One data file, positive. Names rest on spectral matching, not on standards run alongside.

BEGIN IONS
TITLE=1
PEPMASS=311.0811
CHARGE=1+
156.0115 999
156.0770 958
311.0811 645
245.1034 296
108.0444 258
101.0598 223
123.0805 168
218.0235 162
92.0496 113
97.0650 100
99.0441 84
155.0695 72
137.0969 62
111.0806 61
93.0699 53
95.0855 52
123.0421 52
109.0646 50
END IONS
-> [M+H]+ of C12H14N4O4S. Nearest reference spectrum Sulfadimethoxine, COc1cc(NS(=O)(=O)c2ccc(N)cc2)nc(OC)n1; the fit is partial, so an isomer is as likely. Could also be Sulfadoxine (COc1ncnc(NS(=O)(=O)c2ccc(N)cc2)c1OC). Belongs to Benzene and substituted derivatives. tR 3.5 min.
Peak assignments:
- m/z 92.0496 C6H6N+
- m/z 108.0444 C6H6NO+
- m/z 156.0115 C6H6NO2S+ (C6H9N3O2 lost)
- m/z 156.0770 C6H10N3O2+ (C6H5NO2S lost)
- m/z 218.0235 C6H8N3O4S+ (C6H7N lost)
- m/z 245.1034 C12H13N4O2+ (H2O2S lost)
- m/z 311.0811 C12H15N4O4S+ (precursor)

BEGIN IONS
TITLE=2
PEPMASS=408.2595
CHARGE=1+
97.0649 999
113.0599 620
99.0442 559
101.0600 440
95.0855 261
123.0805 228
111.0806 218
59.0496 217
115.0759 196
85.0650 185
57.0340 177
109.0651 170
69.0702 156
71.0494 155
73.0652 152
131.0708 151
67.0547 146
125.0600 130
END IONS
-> Likely formula C19H34O8 ([M+NH4]+, ion C19H38NO8+). tR 3.4 min.
Peak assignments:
- m/z 57.0340 C3H5O+
- m/z 59.0496 C3H7O+
- m/z 67.0547 C5H7+
- m/z 69.0702 C5H9+
- m/z 71.0494 C4H7O+
- m/z 73.0652 C4H9O+
- m/z 85.0650 C5H9O+
- m/z 95.0855 C7H11+
- m/z 97.0649 C6H9O+
- m/z 99.0442 C5H7O2+
- m/z 101.0600 C5H9O2+
- m/z 109.0651 C7H9O+
- m/z 111.0806 C7H11O+
- m/z 113.0599 C6H9O2+
- m/z 115.0759 C6H11O2+
- m/z 125.0600 C7H9O2+
- m/z 131.0708 C6H11O3+

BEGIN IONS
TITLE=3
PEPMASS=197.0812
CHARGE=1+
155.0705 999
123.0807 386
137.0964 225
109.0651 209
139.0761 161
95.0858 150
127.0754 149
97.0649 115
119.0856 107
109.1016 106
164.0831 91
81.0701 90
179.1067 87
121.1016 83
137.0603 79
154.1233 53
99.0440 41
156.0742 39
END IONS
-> Likely formula C10H12O4 ([M+H]+, ion C10H13O4+). tR 3.8 min.
Peak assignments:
- m/z 81.0701 C6H9+ (C4H4O4 lost)
- m/z 95.0858 C7H11+ (C3H2O4 lost)
- m/z 97.0649 C6H9O+ (C4H4O3 lost)
- m/z 99.0440 C5H7O2+ (C5H6O2 lost)
- m/z 109.0651 C7H9O+ (C3H4O3 lost)
- m/z 109.1016 C8H13+ (C2O4 lost)
- m/z 119.0856 C9H11+ (CH2O4 lost)
- m/z 127.0754 C7H11O2+ (C3H2O2 lost)
- m/z 137.0603 C8H9O2+ (C2H4O2 lost)
- m/z 139.0761 C8H11O2+ (C2H2O2 lost)
- m/z 155.0705 C8H11O3+ (C2H2O lost)
Ranked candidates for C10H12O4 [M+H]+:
- Cantharidin, CC12C(=O)OC(=O)C1(C)C1CCC2O1: 29%
- not listed: 71%

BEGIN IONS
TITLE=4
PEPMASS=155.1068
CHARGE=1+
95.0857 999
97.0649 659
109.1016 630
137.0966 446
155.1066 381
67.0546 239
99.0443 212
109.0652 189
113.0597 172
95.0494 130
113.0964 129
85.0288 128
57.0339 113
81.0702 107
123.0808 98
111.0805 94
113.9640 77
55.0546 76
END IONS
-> The ion is C9H15O2+. tR 3.6 min.
Peak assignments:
- m/z 55.0546 C4H7+ (C5H8O2 lost)
- m/z 57.0339 C3H5O+ (C6H10O lost)
- m/z 67.0546 C5H7+ (C4H8O2 lost)
- m/z 81.0702 C6H9+ (C3H6O2 lost)
- m/z 85.0288 C4H5O2+ (C5H10 lost)
- m/z 95.0494 C6H7O+ (C3H8O lost)
- m/z 95.0857 C7H11+ (C2H4O2 lost)
- m/z 97.0649 C6H9O+ (C3H6O lost)
- m/z 99.0443 C5H7O2+ (C4H8 lost)
- m/z 109.0652 C7H9O+ (C2H6O lost)
- m/z 109.1016 C8H13+ (CH2O2 lost)
- m/z 111.0805 C7H11O+ (C2H4O lost)
- m/z 113.0597 C6H9O2+ (C3H6 lost)
- m/z 113.0964 C7H13O+ (C2H2O lost)
- m/z 137.0966 C9H13O+ (H2O lost)
- m/z 155.1066 C9H15O2+ (precursor)

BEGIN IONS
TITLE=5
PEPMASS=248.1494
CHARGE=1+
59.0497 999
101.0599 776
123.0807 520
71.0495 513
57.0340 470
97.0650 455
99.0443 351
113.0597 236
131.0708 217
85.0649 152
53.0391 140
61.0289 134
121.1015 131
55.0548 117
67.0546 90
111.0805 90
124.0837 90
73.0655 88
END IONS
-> Likely formula C11H18O5 ([M+NH4]+, ion C11H22NO5+). tR 3.8 min.
Peak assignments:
- m/z 53.0391 C4H5+ (C7H17NO5 lost)
- m/z 55.0548 C4H7+ (C7H15NO5 lost)
- m/z 57.0340 C3H5O+ (C8H17NO4 lost)
- m/z 59.0497 C3H7O+ (C8H15NO4 lost)
- m/z 61.0289 C2H5O2+ (C9H17NO3 lost)
- m/z 67.0546 C5H7+ (C6H15NO5 lost)
- m/z 71.0495 C4H7O+ (C7H15NO4 lost)
- m/z 73.0655 C4H9O+ (C7H13NO4 lost)
- m/z 85.0649 C5H9O+ (C6H13NO4 lost)
- m/z 97.0650 C6H9O+ (C5H13NO4 lost)
- m/z 99.0443 C5H7O2+ (C6H15NO3 lost)
- m/z 101.0599 C5H9O2+ (C6H13NO3 lost)
- m/z 111.0805 C7H11O+ (C4H11NO4 lost)
- m/z 113.0597 C6H9O2+ (C5H13NO3 lost)
- m/z 121.1015 C9H13+ (C2H9NO5 lost)
- m/z 131.0708 C6H11O3+ (C5H11NO2 lost)

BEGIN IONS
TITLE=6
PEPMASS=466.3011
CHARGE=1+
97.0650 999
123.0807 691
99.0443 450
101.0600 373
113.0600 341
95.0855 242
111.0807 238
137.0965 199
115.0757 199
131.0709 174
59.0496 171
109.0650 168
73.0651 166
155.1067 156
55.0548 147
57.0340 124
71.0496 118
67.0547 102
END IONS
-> Likely formula C22H40O9 ([M+NH4]+, ion C22H44NO9+). tR 3.5 min.
Peak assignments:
- m/z 55.0548 C4H7+
- m/z 57.0340 C3H5O+
- m/z 59.0496 C3H7O+
- m/z 67.0547 C5H7+
- m/z 71.0496 C4H7O+
- m/z 73.0651 C4H9O+
- m/z 95.0855 C7H11+
- m/z 97.0650 C6H9O+
- m/z 99.0443 C5H7O2+
- m/z 101.0600 C5H9O2+
- m/z 109.0650 C7H9O+
- m/z 111.0807 C7H11O+
- m/z 113.0600 C6H9O2+
- m/z 115.0757 C6H11O2+
- m/z 131.0709 C6H11O3+
- m/z 137.0965 C9H13O+
- m/z 155.1067 C9H15O2+

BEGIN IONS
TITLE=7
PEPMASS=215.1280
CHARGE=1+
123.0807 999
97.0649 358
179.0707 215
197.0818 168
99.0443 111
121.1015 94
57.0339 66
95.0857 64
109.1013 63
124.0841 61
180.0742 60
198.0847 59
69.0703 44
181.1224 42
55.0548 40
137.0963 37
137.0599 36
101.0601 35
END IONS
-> Likely formula C11H18O4 ([M+H]+, ion C11H19O4+). tR 3.5 min.
Peak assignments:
- m/z 57.0339 C3H5O+ (C8H14O3 lost)
- m/z 69.0703 C5H9+ (C6H10O4 lost)
- m/z 95.0857 C7H11+ (C4H8O4 lost)
- m/z 97.0649 C6H9O+ (C5H10O3 lost)
- m/z 99.0443 C5H7O2+ (C6H12O2 lost)
- m/z 109.1013 C8H13+ (C3H6O4 lost)
- m/z 121.1015 C9H13+ (C2H6O4 lost)

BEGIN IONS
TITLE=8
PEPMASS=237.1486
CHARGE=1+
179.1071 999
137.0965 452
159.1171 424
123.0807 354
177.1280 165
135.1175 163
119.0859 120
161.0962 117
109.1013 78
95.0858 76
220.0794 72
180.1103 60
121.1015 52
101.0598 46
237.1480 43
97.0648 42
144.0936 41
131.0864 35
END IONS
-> The ion is C14H21O3+. tR 3.7 min.
Peak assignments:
- m/z 95.0858 C7H11+ (C7H10O3 lost)
- m/z 97.0648 C6H9O+ (C8H12O2 lost)
- m/z 101.0598 C5H9O2+ (C9H12O lost)
- m/z 109.1013 C8H13+ (C6H8O3 lost)
- m/z 119.0859 C9H11+ (C5H10O3 lost)
- m/z 121.1015 C9H13+ (C5H8O3 lost)
- m/z 135.1175 C10H15+ (C4H6O3 lost)
- m/z 137.0965 C9H13O+ (C5H8O2 lost)
- m/z 159.1171 C12H15+ (C2H6O3 lost)
- m/z 161.0962 C11H13O+ (C3H8O2 lost)
- m/z 177.1280 C12H17O+ (C2H4O2 lost)
- m/z 179.1071 C11H15O2+ (C3H6O lost)
- m/z 237.1480 C14H21O3+ (precursor)

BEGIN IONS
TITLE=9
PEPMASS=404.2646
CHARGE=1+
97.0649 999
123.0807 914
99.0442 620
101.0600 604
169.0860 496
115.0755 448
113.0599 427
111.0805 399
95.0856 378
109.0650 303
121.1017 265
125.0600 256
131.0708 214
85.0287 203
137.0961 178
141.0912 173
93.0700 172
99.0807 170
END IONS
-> Likely formula C20H34O7 ([M+NH4]+, ion C20H38NO7+). tR 3.5 min.
Peak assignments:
- m/z 85.0287 C4H5O2+
- m/z 93.0700 C7H9+
- m/z 95.0856 C7H11+
- m/z 97.0649 C6H9O+
- m/z 99.0442 C5H7O2+
- m/z 99.0807 C6H11O+
- m/z 101.0600 C5H9O2+
- m/z 109.0650 C7H9O+
- m/z 111.0805 C7H11O+
- m/z 113.0599 C6H9O2+
- m/z 115.0755 C6H11O2+
- m/z 121.1017 C9H13+
- m/z 125.0600 C7H9O2+
- m/z 131.0708 C6H11O3+
- m/z 137.0961 C9H13O+
- m/z 141.0912 C8H13O2+
- m/z 169.0860 C9H13O3+

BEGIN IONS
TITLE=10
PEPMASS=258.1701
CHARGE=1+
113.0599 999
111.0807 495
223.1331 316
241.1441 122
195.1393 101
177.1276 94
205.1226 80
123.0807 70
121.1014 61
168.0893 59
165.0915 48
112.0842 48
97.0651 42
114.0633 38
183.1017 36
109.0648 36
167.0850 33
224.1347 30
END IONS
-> The ion is C13H24NO4+. Class: Lactones. tR 3.5 min.
Peak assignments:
- m/z 97.0651 C6H9O+ (C7H15NO3 lost)
- m/z 111.0807 C7H11O+ (C6H13NO3 lost)
- m/z 113.0599 C6H9O2+ (C7H15NO2 lost)
- m/z 121.1014 C9H13+ (C4H11NO4 lost)
- m/z 165.0915 C10H13O2+ (C3H11NO2 lost)
- m/z 177.1276 C12H17O+ (CH7NO3 lost)
- m/z 195.1393 C12H19O2+ (CH5NO2 lost)
- m/z 205.1226 C13H17O2+ (2 H2O + NH3 lost)
- m/z 223.1331 C13H19O3+ (H2O + NH3 lost)
- m/z 241.1441 C13H21O4+ (NH3 lost)

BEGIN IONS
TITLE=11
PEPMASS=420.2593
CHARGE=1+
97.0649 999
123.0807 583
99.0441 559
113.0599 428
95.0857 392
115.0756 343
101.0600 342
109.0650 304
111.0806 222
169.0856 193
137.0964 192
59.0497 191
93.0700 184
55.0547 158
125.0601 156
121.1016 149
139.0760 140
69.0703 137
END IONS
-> Likely formula C20H34O8 ([M+NH4]+, ion C20H38NO8+). tR 3.7 min.
Peak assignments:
- m/z 55.0547 C4H7+
- m/z 59.0497 C3H7O+
- m/z 69.0703 C5H9+
- m/z 93.0700 C7H9+
- m/z 95.0857 C7H11+
- m/z 97.0649 C6H9O+
- m/z 99.0441 C5H7O2+
- m/z 101.0600 C5H9O2+
- m/z 109.0650 C7H9O+
- m/z 111.0806 C7H11O+
- m/z 113.0599 C6H9O2+
- m/z 115.0756 C6H11O2+
- m/z 121.1016 C9H13+
- m/z 125.0601 C7H9O2+
- m/z 137.0964 C9H13O+
- m/z 139.0760 C8H11O2+
- m/z 169.0856 C9H13O3+

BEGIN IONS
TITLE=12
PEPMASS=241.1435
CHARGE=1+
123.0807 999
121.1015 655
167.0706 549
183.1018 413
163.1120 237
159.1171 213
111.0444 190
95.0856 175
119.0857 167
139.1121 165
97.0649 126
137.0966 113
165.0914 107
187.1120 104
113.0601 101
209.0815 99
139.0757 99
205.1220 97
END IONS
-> Likely formula C13H20O4 ([M+H]+, ion C13H21O4+). tR 3.8 min.
Peak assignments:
- m/z 95.0856 C7H11+ (C6H10O4 lost)
- m/z 97.0649 C6H9O+ (C7H12O3 lost)
- m/z 111.0444 C6H7O2+ (C7H14O2 lost)
- m/z 113.0601 C6H9O2+ (C7H12O2 lost)
- m/z 119.0857 C9H11+ (C4H10O4 lost)
- m/z 121.1015 C9H13+ (C4H8O4 lost)
- m/z 137.0966 C9H13O+ (C4H8O3 lost)
- m/z 139.0757 C8H11O2+ (C5H10O2 lost)
- m/z 139.1121 C9H15O+ (C4H6O3 lost)
- m/z 159.1171 C12H15+ (CH6O4 lost)
- m/z 163.1120 C11H15O+ (C2H6O3 lost)
- m/z 165.0914 C10H13O2+ (C3H8O2 lost)
- m/z 167.0706 C9H11O3+ (C4H10O lost)
- m/z 183.1018 C10H15O3+ (C3H6O lost)
- m/z 187.1120 C13H15O+ (3 H2O lost)
- m/z 205.1220 C13H17O2+ (2 H2O lost)

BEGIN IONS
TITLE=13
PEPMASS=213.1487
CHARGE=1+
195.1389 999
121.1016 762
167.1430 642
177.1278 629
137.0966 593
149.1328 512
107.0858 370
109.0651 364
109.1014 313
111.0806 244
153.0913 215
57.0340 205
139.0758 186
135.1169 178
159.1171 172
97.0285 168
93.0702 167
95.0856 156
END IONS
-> The ion is C12H21O3+. tR 3.8 min.
Peak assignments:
- m/z 57.0340 C3H5O+ (C9H16O2 lost)
- m/z 93.0702 C7H9+ (C5H12O3 lost)
- m/z 95.0856 C7H11+ (C5H10O3 lost)
- m/z 97.0285 C5H5O2+ (C7H16O lost)
- m/z 107.0858 C8H11+ (C4H10O3 lost)
- m/z 109.0651 C7H9O+ (C5H12O2 lost)
- m/z 109.1014 C8H13+ (C4H8O3 lost)
- m/z 111.0806 C7H11O+ (C5H10O2 lost)
- m/z 121.1016 C9H13+ (C3H8O3 lost)
- m/z 135.1169 C10H15+ (C2H6O3 lost)
- m/z 137.0966 C9H13O+ (C3H8O2 lost)
- m/z 139.0758 C8H11O2+ (C4H10O lost)
- m/z 149.1328 C11H17+ (CH2O2 + H2O lost)
- m/z 153.0913 C9H13O2+ (C3H8O lost)
- m/z 159.1171 C12H15+ (3 H2O lost)
- m/z 167.1430 C11H19O+ (CH2O2 lost)
- m/z 177.1278 C12H17O+ (2 H2O lost)
- m/z 195.1389 C12H19O2+ (H2O lost)

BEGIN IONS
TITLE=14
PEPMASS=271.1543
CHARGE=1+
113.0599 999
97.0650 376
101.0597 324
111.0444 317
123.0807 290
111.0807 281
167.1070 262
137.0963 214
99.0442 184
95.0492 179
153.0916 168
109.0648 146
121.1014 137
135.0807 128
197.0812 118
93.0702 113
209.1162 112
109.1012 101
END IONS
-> Best ion formula, uncertain: C14H23O5+. tR 3.6 min.
Peak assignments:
- m/z 93.0702 C7H9+ (C7H14O5 lost)
- m/z 95.0492 C6H7O+ (C8H16O4 lost)
- m/z 97.0650 C6H9O+ (C8H14O4 lost)
- m/z 99.0442 C5H7O2+ (C9H16O3 lost)
- m/z 101.0597 C5H9O2+ (C9H14O3 lost)
- m/z 109.0648 C7H9O+ (C7H14O4 lost)
- m/z 109.1012 C8H13+ (C6H10O5 lost)
- m/z 111.0444 C6H7O2+ (C8H16O3 lost)
- m/z 111.0807 C7H11O+ (C7H12O4 lost)
- m/z 113.0599 C6H9O2+ (C8H14O3 lost)
- m/z 121.1014 C9H13+ (C5H10O5 lost)
- m/z 135.0807 C9H11O+ (C5H12O4 lost)
- m/z 137.0963 C9H13O+ (C5H10O4 lost)
- m/z 153.0916 C9H13O2+ (C5H10O3 lost)
- m/z 167.1070 C10H15O2+ (C4H8O3 lost)
- m/z 197.0812 C10H13O4+ (C4H10O lost)

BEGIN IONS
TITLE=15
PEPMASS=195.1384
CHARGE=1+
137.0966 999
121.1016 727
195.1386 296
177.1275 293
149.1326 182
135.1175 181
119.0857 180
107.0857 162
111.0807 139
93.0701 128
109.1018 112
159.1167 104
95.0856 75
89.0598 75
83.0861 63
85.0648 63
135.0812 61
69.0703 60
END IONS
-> The ion is C12H19O2+. tR 3.6 min.
Peak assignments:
- m/z 69.0703 C5H9+ (C7H10O2 lost)
- m/z 83.0861 C6H11+ (C6H8O2 lost)
- m/z 85.0648 C5H9O+ (C7H10O lost)
- m/z 93.0701 C7H9+ (C5H10O2 lost)
- m/z 95.0856 C7H11+ (C5H8O2 lost)
- m/z 107.0857 C8H11+ (C4H8O2 lost)
- m/z 109.1018 C8H13+ (C4H6O2 lost)
- m/z 111.0807 C7H11O+ (C5H8O lost)
- m/z 119.0857 C9H11+ (C3H8O2 lost)
- m/z 121.1016 C9H13+ (C3H6O2 lost)
- m/z 135.0812 C9H11O+ (C3H8O lost)
- m/z 135.1175 C10H15+ (C2H4O2 lost)
- m/z 137.0966 C9H13O+ (C3H6O lost)
- m/z 149.1326 C11H17+ (CH2O2 lost)
- m/z 159.1167 C12H15+ (2 H2O lost)
- m/z 177.1275 C12H17O+ (H2O lost)
- m/z 195.1386 C12H19O2+ (precursor)

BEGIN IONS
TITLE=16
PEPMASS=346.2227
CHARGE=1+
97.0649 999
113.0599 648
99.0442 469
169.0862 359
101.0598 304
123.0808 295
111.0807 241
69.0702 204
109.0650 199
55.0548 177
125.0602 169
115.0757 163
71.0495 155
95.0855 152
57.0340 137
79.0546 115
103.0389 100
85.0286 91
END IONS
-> The ion is C17H32NO6+. tR 3.5 min.
Peak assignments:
- m/z 55.0548 C4H7+
- m/z 57.0340 C3H5O+
- m/z 69.0702 C5H9+
- m/z 71.0495 C4H7O+
- m/z 79.0546 C6H7+
- m/z 85.0286 C4H5O2+
- m/z 95.0855 C7H11+
- m/z 97.0649 C6H9O+
- m/z 99.0442 C5H7O2+
- m/z 101.0598 C5H9O2+
- m/z 103.0389 C4H7O3+
- m/z 109.0650 C7H9O+
- m/z 111.0807 C7H11O+
- m/z 113.0599 C6H9O2+
- m/z 115.0757 C6H11O2+
- m/z 125.0602 C7H9O2+
- m/z 169.0862 C9H13O3+ (C8H19NO3 lost)

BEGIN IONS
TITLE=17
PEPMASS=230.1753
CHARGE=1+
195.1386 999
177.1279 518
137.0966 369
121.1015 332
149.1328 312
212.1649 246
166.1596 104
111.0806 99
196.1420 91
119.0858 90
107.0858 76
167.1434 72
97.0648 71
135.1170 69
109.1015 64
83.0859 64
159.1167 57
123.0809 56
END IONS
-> The ion is C12H24NO3+. Class: Lactones. tR 3.6 min.
Peak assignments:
- m/z 83.0859 C6H11+ (C6H13NO3 lost)
- m/z 97.0648 C6H9O+ (C6H15NO2 lost)
- m/z 107.0858 C8H11+ (C4H13NO3 lost)
- m/z 109.1015 C8H13+ (C4H11NO3 lost)
- m/z 111.0806 C7H11O+ (C5H13NO2 lost)
- m/z 119.0858 C9H11+ (C3H13NO3 lost)
- m/z 121.1015 C9H13+ (C3H11NO3 lost)
- m/z 135.1170 C10H15+ (C2H9NO3 lost)
- m/z 137.0966 C9H13O+ (C3H11NO2 lost)
- m/z 149.1328 C11H17+ (CH7NO3 lost)
- m/z 159.1167 C12H15+ (H9NO3 lost)
- m/z 166.1596 C11H20N+ (CH2O2 + H2O lost)
- m/z 167.1434 C11H19O+ (CH5NO2 lost)
- m/z 177.1279 C12H17O+ (2 H2O + NH3 lost)
- m/z 195.1386 C12H19O2+ (H2O + NH3 lost)
- m/z 212.1649 C12H22NO2+ (H2O lost)

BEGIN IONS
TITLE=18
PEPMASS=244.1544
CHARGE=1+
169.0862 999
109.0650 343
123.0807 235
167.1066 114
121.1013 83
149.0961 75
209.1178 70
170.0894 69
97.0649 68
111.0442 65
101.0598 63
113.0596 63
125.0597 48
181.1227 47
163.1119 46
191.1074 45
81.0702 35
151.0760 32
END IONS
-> The ion is C12H22NO4+. tR 3.4 min.
Peak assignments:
- m/z 97.0649 C6H9O+ (C6H13NO3 lost)
- m/z 101.0598 C5H9O2+ (C7H13NO2 lost)
- m/z 109.0650 C7H9O+ (C5H13NO3 lost)
- m/z 111.0442 C6H7O2+ (C6H15NO2 lost)
- m/z 113.0596 C6H9O2+ (C6H13NO2 lost)
- m/z 121.1013 C9H13+ (C3H9NO4 lost)
- m/z 125.0597 C7H9O2+ (C5H13NO2 lost)
- m/z 149.0961 C10H13O+ (C2H9NO3 lost)
- m/z 163.1119 C11H15O+ (CH7NO3 lost)
- m/z 167.1066 C10H15O2+ (C2H7NO2 lost)
- m/z 169.0862 C9H13O3+ (C3H9NO lost)
- m/z 181.1227 C11H17O2+ (CH5NO2 lost)
- m/z 191.1074 C12H15O2+ (2 H2O + NH3 lost)
- m/z 209.1178 C12H17O3+ (H2O + NH3 lost)

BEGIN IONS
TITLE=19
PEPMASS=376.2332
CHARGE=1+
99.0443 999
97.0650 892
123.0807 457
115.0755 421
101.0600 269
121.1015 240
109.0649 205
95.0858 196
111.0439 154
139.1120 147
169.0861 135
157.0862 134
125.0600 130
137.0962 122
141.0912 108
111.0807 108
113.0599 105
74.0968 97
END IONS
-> Likely formula C18H30O7 ([M+NH4]+, ion C18H34NO7+). tR 3.3 min.
Peak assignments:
- m/z 95.0858 C7H11+
- m/z 97.0650 C6H9O+
- m/z 99.0443 C5H7O2+
- m/z 101.0600 C5H9O2+
- m/z 109.0649 C7H9O+
- m/z 111.0439 C6H7O2+
- m/z 111.0807 C7H11O+
- m/z 113.0599 C6H9O2+
- m/z 115.0755 C6H11O2+
- m/z 121.1015 C9H13+
- m/z 125.0600 C7H9O2+
- m/z 137.0962 C9H13O+
- m/z 139.1120 C9H15O+
- m/z 141.0912 C8H13O2+
- m/z 157.0862 C8H13O3+
- m/z 169.0861 C9H13O3+

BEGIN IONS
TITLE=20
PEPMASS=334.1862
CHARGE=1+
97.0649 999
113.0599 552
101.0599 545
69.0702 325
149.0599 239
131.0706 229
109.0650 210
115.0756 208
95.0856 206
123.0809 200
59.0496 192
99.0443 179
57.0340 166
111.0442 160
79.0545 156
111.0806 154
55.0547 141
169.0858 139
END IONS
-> Likely formula C15H24O7 ([M+NH4]+, ion C15H28NO7+). tR 3.8 min.
Peak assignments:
- m/z 55.0547 C4H7+
- m/z 57.0340 C3H5O+
- m/z 59.0496 C3H7O+
- m/z 69.0702 C5H9+
- m/z 79.0545 C6H7+
- m/z 95.0856 C7H11+
- m/z 97.0649 C6H9O+
- m/z 99.0443 C5H7O2+
- m/z 101.0599 C5H9O2+
- m/z 109.0650 C7H9O+
- m/z 111.0442 C6H7O2+
- m/z 111.0806 C7H11O+
- m/z 113.0599 C6H9O2+
- m/z 115.0756 C6H11O2+
- m/z 131.0706 C6H11O3+
- m/z 149.0599 C9H9O2+ (C6H19NO5 lost)
- m/z 169.0858 C9H13O3+ (C6H15NO4 lost)
Ranked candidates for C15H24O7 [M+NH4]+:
- CC1(C)OCC(C2OC(C)(C)OC2C2OC(C)(C)OC2=O)O1: 11%
- not listed: 89%

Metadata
Sample origin: Homo sapiens
MS platform: Q Exactive
Material: tooth crown (enamel and dentin)
Method: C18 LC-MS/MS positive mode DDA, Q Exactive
Treatment: peroxymonosulfate bleaching
Study: phase 3 300 human teeth samples
MassIVE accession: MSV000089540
